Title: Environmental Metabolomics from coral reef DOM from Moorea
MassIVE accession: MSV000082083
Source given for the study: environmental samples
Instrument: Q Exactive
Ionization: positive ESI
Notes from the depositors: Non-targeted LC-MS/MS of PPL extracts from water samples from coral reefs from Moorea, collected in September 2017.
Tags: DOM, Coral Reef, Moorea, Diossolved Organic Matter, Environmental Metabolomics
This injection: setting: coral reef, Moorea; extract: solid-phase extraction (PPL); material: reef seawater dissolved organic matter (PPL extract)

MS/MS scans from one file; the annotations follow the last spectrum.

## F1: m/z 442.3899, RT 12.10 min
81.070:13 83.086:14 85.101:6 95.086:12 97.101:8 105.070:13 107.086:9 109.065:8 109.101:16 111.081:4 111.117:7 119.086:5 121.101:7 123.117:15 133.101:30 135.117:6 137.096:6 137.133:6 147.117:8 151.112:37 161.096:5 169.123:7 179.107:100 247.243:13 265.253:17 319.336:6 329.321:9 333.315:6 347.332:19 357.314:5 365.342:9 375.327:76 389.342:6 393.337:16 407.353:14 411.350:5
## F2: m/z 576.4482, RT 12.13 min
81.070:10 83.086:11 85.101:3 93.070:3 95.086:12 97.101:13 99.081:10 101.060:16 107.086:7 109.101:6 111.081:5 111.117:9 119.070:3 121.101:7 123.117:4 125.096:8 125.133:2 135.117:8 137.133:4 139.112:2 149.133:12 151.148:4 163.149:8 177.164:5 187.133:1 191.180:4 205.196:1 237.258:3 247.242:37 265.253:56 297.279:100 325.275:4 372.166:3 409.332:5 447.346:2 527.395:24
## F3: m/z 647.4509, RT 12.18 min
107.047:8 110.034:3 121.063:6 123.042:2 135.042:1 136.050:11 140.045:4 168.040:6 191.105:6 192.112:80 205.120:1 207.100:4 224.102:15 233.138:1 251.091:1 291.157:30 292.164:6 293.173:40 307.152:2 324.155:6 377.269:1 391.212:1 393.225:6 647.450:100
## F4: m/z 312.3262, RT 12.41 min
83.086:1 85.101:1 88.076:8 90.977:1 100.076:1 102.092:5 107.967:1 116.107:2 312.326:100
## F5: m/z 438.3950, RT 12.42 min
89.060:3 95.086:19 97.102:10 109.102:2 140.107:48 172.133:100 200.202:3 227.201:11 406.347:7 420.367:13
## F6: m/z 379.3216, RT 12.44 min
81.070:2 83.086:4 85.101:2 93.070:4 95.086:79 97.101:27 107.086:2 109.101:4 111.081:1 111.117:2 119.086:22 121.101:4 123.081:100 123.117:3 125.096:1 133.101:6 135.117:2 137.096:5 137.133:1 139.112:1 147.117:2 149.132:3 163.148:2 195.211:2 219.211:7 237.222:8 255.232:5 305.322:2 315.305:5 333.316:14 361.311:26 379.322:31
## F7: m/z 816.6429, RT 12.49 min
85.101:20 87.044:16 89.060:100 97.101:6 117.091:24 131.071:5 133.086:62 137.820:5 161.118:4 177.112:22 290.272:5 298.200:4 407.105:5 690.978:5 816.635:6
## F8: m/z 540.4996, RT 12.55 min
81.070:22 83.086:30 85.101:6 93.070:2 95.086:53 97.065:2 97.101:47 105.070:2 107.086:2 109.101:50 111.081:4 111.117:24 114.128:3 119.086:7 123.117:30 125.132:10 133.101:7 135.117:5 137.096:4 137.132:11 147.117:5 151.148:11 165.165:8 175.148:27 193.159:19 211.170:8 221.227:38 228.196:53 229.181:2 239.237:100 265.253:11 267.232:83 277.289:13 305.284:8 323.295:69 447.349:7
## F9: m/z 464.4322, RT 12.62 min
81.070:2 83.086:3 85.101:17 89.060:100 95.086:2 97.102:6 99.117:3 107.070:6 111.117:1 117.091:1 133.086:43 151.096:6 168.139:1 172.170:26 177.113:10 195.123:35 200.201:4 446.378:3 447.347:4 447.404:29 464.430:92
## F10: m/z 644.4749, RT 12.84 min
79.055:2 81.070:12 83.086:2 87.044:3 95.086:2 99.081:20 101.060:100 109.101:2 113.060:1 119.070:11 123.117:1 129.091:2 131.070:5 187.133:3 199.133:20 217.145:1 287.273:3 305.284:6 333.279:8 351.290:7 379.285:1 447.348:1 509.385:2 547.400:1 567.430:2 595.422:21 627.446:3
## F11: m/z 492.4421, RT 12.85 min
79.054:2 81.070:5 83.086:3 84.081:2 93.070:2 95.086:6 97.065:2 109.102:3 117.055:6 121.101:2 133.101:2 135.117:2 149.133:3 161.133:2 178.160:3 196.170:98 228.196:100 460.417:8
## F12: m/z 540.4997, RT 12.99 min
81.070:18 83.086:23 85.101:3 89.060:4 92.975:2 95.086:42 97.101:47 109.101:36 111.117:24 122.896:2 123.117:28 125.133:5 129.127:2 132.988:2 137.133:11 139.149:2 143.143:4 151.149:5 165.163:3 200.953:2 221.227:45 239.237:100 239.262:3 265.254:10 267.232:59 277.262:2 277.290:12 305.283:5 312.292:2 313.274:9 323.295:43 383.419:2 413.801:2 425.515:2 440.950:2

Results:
F1 (442.3899): The ion is C26H52NO4+. Confidence 1.00.
Assigned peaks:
  407.353 C26H47O3+ (H2O + NH3 lost)
  393.337 C25H45O3+ (CH7NO lost)
  389.342 C26H45O2+ (2 H2O + NH3 lost)
  375.327 C25H43O2+ (CH9NO2 lost)
  365.342 C24H45O2+ (C2H7NO2 lost)
  347.332 C24H43O+ (C2H9NO3 lost)
  333.315 C23H41O+
  329.321 C24H41+
  319.336 C23H43+
  265.253 C18H33O+
  179.107 C11H15O2+
  169.123 C10H17O2+
  161.096 C11H13O+
  151.112 C10H15O+
  147.117 C11H15+
  137.133 C10H17+
  137.096 C9H13O+
  135.117 C10H15+
  133.101 C10H13+
  123.117 C9H15+
  121.101 C9H13+
  119.086 C9H11+
  111.117 C8H15+
  111.081 C7H11O+
  109.101 C8H13+
  109.065 C7H9O+
  107.086 C8H11+
  105.070 C8H9+
  97.101 C7H13+
  95.086 C7H11+
  85.101 C6H13+
  83.086 C6H11+
  81.070 C6H9+
F2 (576.4482): C31H62NO8+; most likely C31H58O8 as [M+NH4]+. No structure assigned.
Assigned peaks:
  527.395 C30H55O7+ (CH7NO lost)
  325.275 C20H37O3+
  297.279 C19H37O2+
  265.253 C18H33O+
  247.242 C18H31+
  191.180 C14H23+
  177.164 C13H21+
  163.149 C12H19+
  149.133 C11H17+
  135.117 C10H15+
  125.096 C8H13O+
  123.117 C9H15+
  121.101 C9H13+
  111.117 C8H15+
  111.081 C7H11O+
  109.101 C8H13+
  107.086 C8H11+
  101.060 C5H9O2+
  99.081 C6H11O+
  97.101 C7H13+
  95.086 C7H11+
  83.086 C6H11+
  81.070 C6H9+
F3 (647.4509): C36H64NaO8+; most likely C36H64O8 as [M+Na]+. No structure assigned. Another ion of the same compound would help confirm this. Confidence 0.91.
Assigned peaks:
  647.450 C36H64NaO8+ (precursor)
  393.225 C20H34NaO6+
  293.173 C15H26NaO4+
  291.157 C15H24NaO4+
  207.100 C10H16NaO3+
  191.105 C10H16NaO2+
  121.063 C6H10NaO+
  107.047 C5H8NaO+
F4 (312.3262): C20H42NO+; most likely C20H41NO as [M+H]+. No structure assigned.
Structure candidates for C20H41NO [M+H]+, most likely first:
  Icosanamide, CCCCCCCCCCCCCCCCCCCC(N)=O (0.22)
  N-octadecylacetamide, CCCCCCCCCCCCCCCCCCNC(C)=O (0.04)
  none of these (0.74)
Assigned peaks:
  312.326 C20H42NO+ (precursor)
  116.107 C6H14NO+
  102.092 C5H12NO+
  100.076 C5H10NO+
  88.076 C4H10NO+
  85.101 C6H13+
  83.086 C6H11+
F5 (438.3950): C27H52NO3+; most likely C27H51NO3 as [M+H]+. No structure assigned.
Assigned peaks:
  227.201 C14H27O2+
  172.133 C9H18NO2+
  140.107 C8H14NO+
  97.102 C7H13+
  95.086 C7H11+
F6 (379.3216): The ion is C24H43O3+.
Assigned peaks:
  379.322 C24H43O3+ (precursor)
  361.311 C24H41O2+ (H2O lost)
  333.316 C23H41O+ (CH2O2 lost)
  315.305 C23H39+ (CH2O2 + H2O lost)
  255.232 C16H31O2+
  237.222 C16H29O+
  219.211 C16H27+
  137.096 C9H13O+
  133.101 C10H13+
  123.081 C8H11O+
  119.086 C9H11+
  97.101 C7H13+
  95.086 C7H11+
F7 (816.6429): C42H90NO13+; most likely C42H86O13 as [M+NH4]+. No structure assigned.
Structure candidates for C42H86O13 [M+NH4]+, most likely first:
  CCCCCCCCCCCCCCCCCCOCCOCCOCCOCCOCCOCCOCCOCCOCCOCCOCCOCCO (0.30)
  none of these (0.70)
Assigned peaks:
  816.635 C42H90NO13+ (precursor)
  177.112 C8H17O4+
  133.086 C6H13O3+
  131.071 C6H11O3+
  117.091 C6H13O2+
  97.101 C7H13+
  89.060 C4H9O2+
  87.044 C4H7O2+
  85.101 C6H13+
F8 (540.4996): The ion is C33H66NO4+.
Assigned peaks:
  323.295 C21H39O2+
  277.289 C20H37+
  267.232 C17H31O2+
  265.253 C18H33O+
  239.237 C16H31O+
  228.196 C13H26NO2+
  221.227 C16H29+
  211.170 C13H23O2+
  193.159 C13H21O+
  175.148 C13H19+
  165.165 C12H21+
  151.148 C11H19+
  147.117 C11H15+
  137.132 C10H17+
  137.096 C9H13O+
  135.117 C10H15+
  133.101 C10H13+
  125.132 C9H17+
  123.117 C9H15+
  119.086 C9H11+
  111.117 C8H15+
  111.081 C7H11O+
  109.101 C8H13+
  97.101 C7H13+
  95.086 C7H11+
  85.101 C6H13+
  83.086 C6H11+
  81.070 C6H9+
F9 (464.4322): The ion is C26H58NO5+. Confidence 0.99.
Assigned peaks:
  464.430 C26H58NO5+ (precursor)
  447.404 C26H55O5+ (NH3 lost)
  195.123 C8H19O5+
  172.170 C10H22NO+
  151.096 C6H15O4+
  107.070 C4H11O3+
  97.102 C7H13+
  85.101 C6H13+
F10 (644.4749): C35H66NO9+; most likely C35H62O9 as [M+NH4]+. No structure assigned.
Assigned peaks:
  595.422 C34H59O8+ (CH7NO lost)
  351.290 C22H39O3+
  333.279 C22H37O2+
  305.284 C21H37O+
  199.133 C11H19O3+
  131.070 C6H11O3+
  119.070 C5H11O3+
  101.060 C5H9O2+
  99.081 C6H11O+
  81.070 C6H9+
F11 (492.4421): The ion is C31H58NO3+.
Assigned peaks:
  460.417 C30H54NO2+ (CH4O lost)
  228.196 C13H26NO2+
  196.170 C12H22NO+
  117.055 C5H9O3+
  95.086 C7H11+
  81.070 C6H9+
F12 (540.4997): The ion is C33H66NO4+.
Assigned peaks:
  323.295 C21H39O2+
  313.274 C19H37O3+
  277.290 C20H37+
  267.232 C17H31O2+
  265.254 C18H33O+
  239.237 C16H31O+
  221.227 C16H29+
  151.149 C11H19+
  137.133 C10H17+
  125.133 C9H17+
  123.117 C9H15+
  111.117 C8H15+
  109.101 C8H13+
  97.101 C7H13+
  95.086 C7H11+
  83.086 C6H11+
  81.070 C6H9+
